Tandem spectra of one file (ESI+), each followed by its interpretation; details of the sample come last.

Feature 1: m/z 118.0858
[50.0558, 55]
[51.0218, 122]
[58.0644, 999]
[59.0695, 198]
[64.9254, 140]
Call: The ion is C5H12NO2+. Confidence 1.00. tR 0.4 min.
Peak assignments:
51.0218: C4H3+ (loss of CH9NO2)
58.0644: C3H8N+ (loss of C2H4O2)

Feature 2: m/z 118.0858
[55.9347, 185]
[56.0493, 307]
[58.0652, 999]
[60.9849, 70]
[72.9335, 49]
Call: The ion is C5H12NO2+. Confidence 1.00. tR 0.7 min.
Peak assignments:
56.0493: C3H6N+ (loss of C2H6O2)
58.0652: C3H8N+ (loss of C2H4O2)

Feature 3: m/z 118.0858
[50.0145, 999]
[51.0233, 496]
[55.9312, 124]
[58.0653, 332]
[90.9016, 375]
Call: The ion is C5H12NO2+. Class: Carboxylic acids and derivatives. Confidence 0.99. tR 0.7 min.
Peak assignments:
51.0233: C4H3+ (loss of CH9NO2)
58.0653: C3H8N+ (loss of C2H4O2)

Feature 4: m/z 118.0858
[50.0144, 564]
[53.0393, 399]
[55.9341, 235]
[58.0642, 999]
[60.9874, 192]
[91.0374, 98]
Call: The ion is C5H12NO2+. Confidence 0.99. tR 0.7 min.
Peak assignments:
53.0393: C4H5+ (loss of CH7NO2)
58.0642: C3H8N+ (loss of C2H4O2)

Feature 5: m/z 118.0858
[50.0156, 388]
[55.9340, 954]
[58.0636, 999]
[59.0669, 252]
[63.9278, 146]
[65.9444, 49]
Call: The ion is C5H12NO2+. Confidence 0.99. tR 0.7 min.
Peak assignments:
58.0636: C3H8N+ (loss of C2H4O2)

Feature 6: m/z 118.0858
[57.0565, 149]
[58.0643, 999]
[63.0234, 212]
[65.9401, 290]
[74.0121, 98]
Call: The ion is C5H12NO2+. Confidence 1.00. tR 0.8 min.
Peak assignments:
58.0643: C3H8N+ (loss of C2H4O2)

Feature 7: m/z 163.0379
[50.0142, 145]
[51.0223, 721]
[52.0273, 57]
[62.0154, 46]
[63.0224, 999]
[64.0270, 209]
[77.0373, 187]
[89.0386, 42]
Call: Tentative composition C9H7O3+. Confidence 0.83. tR 1.0 min.
Peak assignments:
51.0223: C4H3+
63.0224: C5H3+
77.0373: C6H5+ (loss of C3H2O3)
89.0386: C7H5+ (loss of C2H2O3)

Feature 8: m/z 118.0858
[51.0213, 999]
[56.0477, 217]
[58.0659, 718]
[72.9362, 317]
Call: The ion is C5H12NO2+. Confidence 0.99. tR 1.0 min.
Peak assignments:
51.0213: C4H3+ (loss of CH9NO2)
56.0477: C3H6N+ (loss of C2H6O2)
58.0659: C3H8N+ (loss of C2H4O2)

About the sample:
Organism: Antarctic bacteria
Instrument: Agilent QTOF
Sample: treatment: lipopolysaccharide (LPS); medium: ES
Project: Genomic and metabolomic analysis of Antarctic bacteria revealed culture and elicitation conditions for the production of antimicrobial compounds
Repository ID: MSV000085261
